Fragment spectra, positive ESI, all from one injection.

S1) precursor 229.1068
99.0800 999 C6H11O+ (loss of C5H6O4)
71.0851 964 C5H11+ (loss of C6H6O5)
147.0808 481 C10H11O+ (loss of CH6O4)
175.0754 465 C11H11O2+ (loss of 3 H2O)
43.0536 397 C3H7+ (loss of C8H10O5)
119.0850 378 C9H11+ (loss of C2H6O5)
193.0856 255 C11H13O3+ (loss of 2 H2O)
165.0905 244 C10H13O2+ (loss of CH2O2 + H2O)
121.0650 164 C8H9O+ (loss of C3H8O4)
81.0698 159 C6H9+ (loss of C5H8O5)
139.0400 150
121.1009 145 C9H13+ (loss of C2H4O5)
131.0857 128 C10H11+ (loss of CH6O5)
93.0690 118 C7H9+ (loss of C4H8O5)
149.0961 105 C10H13O+ (loss of CH4O4)
123.0440 80 C7H7O2+ (loss of C4H10O3)
151.0397 73 C8H7O3+ (loss of C3H10O2)
125.0592 61 C7H9O2+ (loss of C4H8O3)
55.0538 53 C4H7+ (loss of C7H10O5)
137.0959 53 C9H13O+ (loss of C2H4O4)
91.0541 52 C7H7+ (loss of C4H10O5)
79.0541 47 C6H7+ (loss of C5H10O5)
Interpretation: Likely formula C11H16O5 ([M+H]+, ion C11H17O5+). Eluted at 298 s.

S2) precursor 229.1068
43.0539 999 C3H7+ (loss of C8H10O5)
71.0853 511 C5H11+ (loss of C6H6O5)
119.0851 329 C9H11+ (loss of C2H6O5)
99.0802 310 C6H11O+ (loss of C5H6O4)
81.0696 302 C6H9+ (loss of C5H8O5)
147.0807 300 C10H11O+ (loss of CH6O4)
91.0539 265 C7H7+ (loss of C4H10O5)
79.0539 226 C6H7+ (loss of C5H10O5)
55.0536 147 C4H7+ (loss of C7H10O5)
93.0693 118 C7H9+ (loss of C4H8O5)
41.0385 83 C3H5+ (loss of C8H12O5)
129.0698 71 C10H9+ (loss of CH8O5)
109.1015 65 C8H13+ (loss of C3H4O5)
67.0539 60 C5H7+ (loss of C6H10O5)
57.0331 56 C3H5O+ (loss of C8H12O4)
43.0173 54 C2H3O+ (loss of C9H14O4)
133.0645 52 C9H9O+ (loss of C2H8O4)
123.0429 43 C7H7O2+ (loss of C4H10O3)
105.0693 39
83.0494 38
127.0534 37
95.0485 36
Interpretation: Likely formula C11H16O5 ([M+H]+, ion C11H17O5+). Eluted at 298 s.

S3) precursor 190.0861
159.0680 999 C10H9NO+•
190.0856 975 precursor
175.0627 685 C10H9NO2+•
160.0381 384 C9H6NO2+ (loss of C2H6)
158.0580 151
147.0679 105 C9H9NO+•
158.0016 103
144.0427 93
116.0487 87 C8H6N+ (loss of C3H6O2)
72.9871 70
101.0373 68 C8H5+ (loss of C3H7NO2)
103.9559 65
117.0562 53
148.9902 46
174.0536 41 C10H8NO2+ (loss of CH4)
63.0015 38
121.0043 36
132.0405 31
145.0525 29
130.0644 27
93.0131 23
175.1158 17
Interpretation: Ion formula C11H12NO2+; adduct and structure open. Eluted at 300 s.

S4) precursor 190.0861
159.0676 999 C10H9NO+•
144.0437 581 C9H6NO+ (loss of C2H6O)
160.0389 308 C9H6NO2+ (loss of C2H6)
175.0625 247 C10H9NO2+•
116.0494 215 C8H6N+ (loss of C3H6O2)
132.0431 165 C8H6NO+ (loss of C3H6O)
104.0478 118
116.9761 91
158.0606 88 C10H8NO+ (loss of CH4O)
147.0668 59
146.0591 53 C9H8NO+ (loss of C2H4O)
117.0563 46
75.0013 39
118.0644 38
174.0567 37
106.9873 36
145.0516 32
160.0707 29
159.1151 25
102.0340 25
126.0133 22
144.0895 13
Interpretation: Ion formula C11H12NO2+; adduct and structure open. Eluted at 300 s.

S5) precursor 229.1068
99.0803 999 C6H11O+ (loss of C5H6O4)
71.0853 761 C5H11+ (loss of C6H6O5)
175.0754 459 C11H11O2+ (loss of 3 H2O)
147.0806 380 C10H11O+ (loss of CH6O4)
119.0854 379 C9H11+ (loss of C2H6O5)
165.0911 293 C10H13O2+ (loss of CH2O2 + H2O)
43.0534 283 C3H7+ (loss of C8H10O5)
193.0867 256 C11H13O3+ (loss of 2 H2O)
81.0701 204 C6H9+ (loss of C5H8O5)
93.0703 200 C7H9+ (loss of C4H8O5)
137.0957 135 C9H13O+ (loss of C2H4O4)
121.1012 124 C9H13+ (loss of C2H4O5)
85.0281 110 C4H5O2+ (loss of C7H12O3)
129.0686 109 C10H9+ (loss of CH8O5)
121.0645 96 C8H9O+ (loss of C3H8O4)
149.0957 95 C10H13O+ (loss of CH4O4)
79.0551 91 C6H7+ (loss of C5H10O5)
133.0630 78
151.0396 71 C8H7O3+ (loss of C3H10O2)
211.0962 71 C11H15O4+ (loss of H2O)
105.0695 68 C8H9+ (loss of C3H8O5)
139.0376 63 C7H7O3+ (loss of C4H10O2)
Interpretation: Likely formula C11H16O5 ([M+H]+, ion C11H17O5+). Eluted at 300 s.

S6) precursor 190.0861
116.0494 999 C8H6N+ (loss of C3H6O2)
89.0380 543 C7H5+ (loss of C4H7NO2)
77.0384 460 C6H5+ (loss of C5H7NO2)
63.0227 309 C5H3+ (loss of C6H9NO2)
144.0440 260 C9H6NO+ (loss of C2H6O)
104.0482 196 C7H6N+ (loss of C4H6O2)
132.0442 156 C8H6NO+ (loss of C3H6O)
117.0560 122 C8H7N+•
106.0262 120
118.0640 117 C8H8N+ (loss of C3H4O2)
78.0338 111 C5H4N+ (loss of C6H8O2)
50.0157 106 C4H2+•
116.0246 94
146.0576 85
60.9852 72
51.0218 59 C4H3+ (loss of C7H9NO2)
160.0399 53 C9H6NO2+ (loss of C2H6)
118.0269 47
65.0379 44 C5H5+ (loss of C6H7NO2)
56.9647 31
77.0629 28
88.9822 27
Interpretation: Ion formula C11H12NO2+; adduct and structure open. Eluted at 302 s.

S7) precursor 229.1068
99.0801 999 C6H11O+ (loss of C5H6O4)
71.0851 828 C5H11+ (loss of C6H6O5)
43.0536 580 C3H7+ (loss of C8H10O5)
175.0755 430 C11H11O2+ (loss of 3 H2O)
165.0913 374 C10H13O2+ (loss of CH2O2 + H2O)
81.0699 350 C6H9+ (loss of C5H8O5)
193.0849 278 C11H13O3+ (loss of 2 H2O)
93.0697 258 C7H9+ (loss of C4H8O5)
119.0859 223 C9H11+ (loss of C2H6O5)
139.0380 165 C7H7O3+ (loss of C4H10O2)
131.0846 154 C10H11+ (loss of CH6O5)
151.0389 132 C8H7O3+ (loss of C3H10O2)
70.0651 121
121.0644 113 C8H9O+ (loss of C3H8O4)
79.0539 111 C6H7+ (loss of C5H10O5)
67.0547 104 C5H7+ (loss of C6H10O5)
103.0539 104 C8H7+ (loss of C3H10O5)
121.1007 100 C9H13+ (loss of C2H4O5)
147.0806 91 C10H11O+ (loss of CH6O4)
91.0517 74
129.0663 72
113.0230 60 C5H5O3+ (loss of C6H12O2)
Interpretation: Formula C11H16O5 ([M+H]+), rings plus double bonds: 4. No structure assigned. Eluted at 302 s.

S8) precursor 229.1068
71.0849 999 C5H11+ (loss of C6H6O5)
119.0848 447 C9H11+ (loss of C2H6O5)
43.0536 404 C3H7+ (loss of C8H10O5)
79.0538 389 C6H7+ (loss of C5H10O5)
91.0543 373 C7H7+ (loss of C4H10O5)
121.1005 310 C9H13+ (loss of C2H4O5)
99.0791 308 C6H11O+ (loss of C5H6O4)
147.0806 221 C10H11O+ (loss of CH6O4)
93.0700 161 C7H9+ (loss of C4H8O5)
92.0589 145
121.0633 140
69.0330 113 C4H5O+ (loss of C7H12O4)
111.0446 83 C6H7O2+ (loss of C5H10O3)
55.0529 39
121.0258 30
119.0496 27
107.0862 26
193.0819 25
79.0872 19
117.0671 14
121.1479 13
79.1053 11
Interpretation: Likely formula C11H16O5 ([M+H]+, ion C11H17O5+). Eluted at 302 s.

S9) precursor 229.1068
43.0533 999 C3H7+ (loss of C8H10O5)
41.0381 471 C3H5+ (loss of C8H12O5)
91.0549 460 C7H7+ (loss of C4H10O5)
105.0694 448 C8H9+ (loss of C3H8O5)
103.0523 338
81.0689 336 C6H9+ (loss of C5H8O5)
55.0542 312 C4H7+ (loss of C7H10O5)
71.0847 292 C5H11+ (loss of C6H6O5)
119.0844 237 C9H11+ (loss of C2H6O5)
43.0172 236 C2H3O+ (loss of C9H14O4)
51.0218 217 C4H3+ (loss of C7H14O5)
79.0539 208 C6H7+ (loss of C5H10O5)
65.0383 198 C5H5+ (loss of C6H12O5)
121.0644 191 C8H9O+ (loss of C3H8O4)
57.0324 163 C3H5O+ (loss of C8H12O4)
67.0532 132 C5H7+ (loss of C6H10O5)
104.0612 84
120.9954 71
92.0759 44
95.0472 43
77.0369 29
212.8174 17
Interpretation: Likely formula C11H16O5 ([M+H]+, ion C11H17O5+). Eluted at 302 s.

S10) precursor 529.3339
529.3344 999 precursor
512.3082 561 C27H43N3NaO5+ (loss of NH3)
494.2984 168
484.3119 111 C26H43N3NaO4+ (loss of CH3NO)
399.2255 56 C21H32N2NaO4+ (loss of C6H14N2O)
286.1389 51
371.2297 41
86.0963 33 C5H12N+
467.2918 21
363.2002 18
201.1223 17
381.2088 15
513.3104 14
425.2689 13
359.2289 13
391.1985 11
353.2178 10
439.2898 9
514.9856 9
227.1765 8
512.1386 8
471.1007 8
Interpretation: Level 4: C27H46N4O5 | [M+Na]+. Eluted at 304 s.

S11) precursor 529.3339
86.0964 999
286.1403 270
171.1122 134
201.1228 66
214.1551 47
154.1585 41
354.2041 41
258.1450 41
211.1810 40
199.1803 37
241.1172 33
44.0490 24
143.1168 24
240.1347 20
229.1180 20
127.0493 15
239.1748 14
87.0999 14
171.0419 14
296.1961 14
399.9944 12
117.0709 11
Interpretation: Not annotated. Eluted at 305 s.

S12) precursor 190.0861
144.0441 999 C9H6NO+ (loss of C2H6O)
160.0384 607 C9H6NO2+ (loss of C2H6)
159.0678 553 C10H9NO+•
132.0447 509 C8H6NO+ (loss of C3H6O)
116.0493 493 C8H6N+ (loss of C3H6O2)
116.9760 326
93.0112 256
104.0482 253 C7H6N+ (loss of C4H6O2)
98.9998 253
175.0616 246 C10H9NO2+•
102.0466 205 C8H6+•
160.0743 185 C10H10NO+ (loss of CH2O)
72.9853 184
146.0610 182
117.0559 172
106.0342 135
127.9129 123
121.0070 112
63.0008 94
102.9958 40
67.0602 36
160.0978 33
Interpretation: Likely formula C11H11NO2 ([M+H]+, ion C11H12NO2+). Eluted at 305 s.
Possible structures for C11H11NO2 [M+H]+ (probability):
  3-(2,3-dimethoxyphenyl)prop-2-enenitrile, COc1cccc(C=CC#N)c1OC (0.06)
  2-(2-isocyanoethenyl)-1,4-dimethoxybenzene, [C-]#[N+]C=Cc1cc(OC)ccc1OC (0.04)
  4,8-dimethoxyquinoline, COc1ccnc2c(OC)cccc12 (in silico) (0.04)
  none of these (0.86)

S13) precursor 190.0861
89.0375 999 C7H5+ (loss of C4H7NO2)
116.0487 634 C8H6N+ (loss of C3H6O2)
75.0019 602
72.9855 401
77.0382 339 C6H5+ (loss of C5H7NO2)
63.0227 310 C5H3+ (loss of C6H9NO2)
44.9903 297
62.9279 276
144.0420 268
78.0342 259 C5H4N+ (loss of C6H8O2)
84.9383 256
105.0329 221 C7H5O+ (loss of C4H7NO)
60.9871 186
51.0218 149 C4H3+ (loss of C7H9NO2)
104.0481 74
75.0259 45
84.9733 29
90.0447 20
75.0432 20
89.0865 18
63.0527 16
106.0593 16
Interpretation: Likely formula C11H11NO2 ([M+H]+, ion C11H12NO2+). Eluted at 306 s.

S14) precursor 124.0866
42.0332 999 C2H4N+ (loss of C4H6N2)
66.0331 437 C4H4N+ (loss of C2H6N2)
83.0597 276 C4H7N2+ (loss of C2H3N)
68.9350 213
67.9334 131
57.9341 98
83.0855 31
66.0586 16
Interpretation: Likely formula C6H9N3 ([M+H]+, ion C6H10N3+). Eluted at 306 s.
Possible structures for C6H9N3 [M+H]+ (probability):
  2,4,6-trimethyl-1,3,5-triazine, Cc1nc(C)nc(C)n1 (0.15)
  Cyanomethine, Cc1cc(N)nc(C)n1 (0.09)
  2,5-dimethylpyrimidin-4-amine, Cc1ncc(C)c(N)n1 (0.03)
  none of these (0.73)

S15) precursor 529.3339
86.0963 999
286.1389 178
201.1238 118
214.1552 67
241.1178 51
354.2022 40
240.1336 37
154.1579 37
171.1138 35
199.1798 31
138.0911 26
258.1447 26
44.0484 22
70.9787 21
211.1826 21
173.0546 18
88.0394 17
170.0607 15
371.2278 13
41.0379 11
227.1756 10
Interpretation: No annotation. Eluted at 307 s.

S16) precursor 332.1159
332.1161 999 precursor
315.0901 771 C14H19O6S+ (loss of NH3)
243.0679 371 C11H15O4S+ (loss of C3H7NO2)
122.0270 361 C3H8NO2S+
286.1122 266
225.0570 49 C11H13O3S+ (loss of C3H9NO3)
165.0914 43 C10H13O2+ (loss of C4H9NO4S)
211.0948 39 C11H15O4+ (loss of C3H7NO2S)
153.0920 37
193.0838 36
251.0750 25
292.1443 24
297.0769 17
315.2572 15
215.0715 14
183.0987 14
183.0459 13
76.0207 13
270.1074 12
315.3749 12
296.1817 11
177.0738 10
Interpretation: Likely formula C14H21NO6S ([M+H]+, ion C14H22NO6S+). Likely class: Carboxylic acids and derivatives. Eluted at 308 s.

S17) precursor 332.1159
153.0913 999 C9H13O2+ (loss of C5H9NO4S)
243.0683 602 C11H15O4S+ (loss of C3H7NO2)
76.0207 256 C2H6NS+
315.0897 244 C14H19O6S+ (loss of NH3)
225.0583 199 C11H13O3S+ (loss of C3H9NO3)
215.0733 182 C10H15O3S+ (loss of C4H7NO3)
193.0861 177 C11H13O3+ (loss of C3H9NO3S)
165.0909 170 C10H13O2+ (loss of C4H9NO4S)
122.0268 165 C3H8NO2S+
183.1019 137 C10H15O3+ (loss of C4H7NO3S)
269.0841 110 C13H17O4S+ (loss of CH5NO2)
137.0956 86 C9H13O+ (loss of C5H9NO5S)
85.0645 82 C5H9O+
93.0691 68 C7H9+
81.0700 64 C6H9+
119.0854 63 C9H11+
286.1094 58 C13H20NO4S+ (loss of CH2O2)
175.0748 55 C11H11O2+ (loss of C3H11NO4S)
197.0615 52 C10H13O2S+ (loss of C4H9NO4)
151.0744 51 C9H11O2+ (loss of C5H11NO4S)
43.0176 48 C2H3O+
268.1017 45
Interpretation: Likely formula C14H21NO6S ([M+H]+, ion C14H22NO6S+). Likely class: Carboxylic acids and derivatives. Eluted at 309 s.

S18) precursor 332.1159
332.1165 999 precursor
315.0902 669 C14H19O6S+ (loss of NH3)
122.0272 399 C3H8NO2S+
286.1104 260 C13H20NO4S+ (loss of CH2O2)
243.0686 192 C11H15O4S+ (loss of C3H7NO2)
215.0737 68 C10H15O3S+ (loss of C4H7NO3)
153.0912 47 C9H13O2+ (loss of C5H9NO4S)
211.0950 46 C11H15O4+ (loss of C3H7NO2S)
193.0861 34 C11H13O3+ (loss of C3H9NO3S)
165.0910 25
269.0834 23
297.0787 17
251.0725 17
76.0207 16
175.0747 16
183.1010 13
225.0567 12
315.1799 10
62.9907 10
58.9965 10
88.0397 10
179.0494 8
Interpretation: Likely formula C14H21NO6S ([M+H]+, ion C14H22NO6S+). Likely class: Carboxylic acids and derivatives. Eluted at 310 s.

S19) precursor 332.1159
153.0910 999 C9H13O2+ (loss of C5H9NO4S)
243.0680 460 C11H15O4S+ (loss of C3H7NO2)
215.0740 324 C10H15O3S+ (loss of C4H7NO3)
315.0900 316 C14H19O6S+ (loss of NH3)
165.0907 243 C10H13O2+ (loss of C4H9NO4S)
76.0212 209 C2H6NS+
122.0273 205 C3H8NO2S+
183.1022 169 C10H15O3+ (loss of C4H7NO3S)
286.1103 167 C13H20NO4S+ (loss of CH2O2)
193.0866 129 C11H13O3+ (loss of C3H9NO3S)
197.0632 87 C10H13O2S+ (loss of C4H9NO4)
119.0859 67 C9H11+
251.0738 62 C13H15O3S+ (loss of CH7NO3)
85.0647 60 C5H9O+
95.0856 52 C7H11+
225.0567 49 C11H13O3S+ (loss of C3H9NO3)
169.0847 48 C9H13O3+ (loss of C5H9NO3S)
197.0774 48
268.1010 46 C13H18NO3S+ (loss of CH2O2 + H2O)
223.0785 45 C12H15O2S+ (loss of C2H7NO4)
179.0521 39
137.0958 38
Interpretation: Likely formula C14H21NO6S ([M+H]+, ion C14H22NO6S+). Likely class: Carboxylic acids and derivatives. Eluted at 310 s.

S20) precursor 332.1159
332.1162 999 precursor
315.0899 724 C14H19O6S+ (loss of NH3)
122.0264 249 C3H8NO2S+
243.0679 188 C11H15O4S+ (loss of C3H7NO2)
286.1108 188 C13H20NO4S+ (loss of CH2O2)
153.0901 91 C9H13O2+ (loss of C5H9NO4S)
211.0965 67 C11H15O4+ (loss of C3H7NO2S)
183.1018 51 C10H15O3+ (loss of C4H7NO3S)
165.0895 29
193.0847 28
215.0744 25
269.0845 16
76.0209 15
287.0932 14
315.1770 12
88.0385 9
277.9044 9
316.0909 9
197.0636 8
316.3124 8
125.0223 7
268.0992 7
Interpretation: Likely formula C14H21NO6S ([M+H]+, ion C14H22NO6S+). Likely class: Carboxylic acids and derivatives. Eluted at 311 s.

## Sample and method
Species: Aspergillus section Flavi
Instrument: Agilent Quadrupole Time-of-Flight LC/MS
Study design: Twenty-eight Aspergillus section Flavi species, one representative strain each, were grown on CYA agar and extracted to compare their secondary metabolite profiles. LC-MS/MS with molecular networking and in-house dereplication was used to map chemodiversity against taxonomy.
Medium: Czapek yeast agar (CYA)
Time: 7 days
Material: agar culture plugs
Extract: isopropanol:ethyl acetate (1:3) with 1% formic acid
Dataset: Chemodiversity in Aspergillus section Flavi
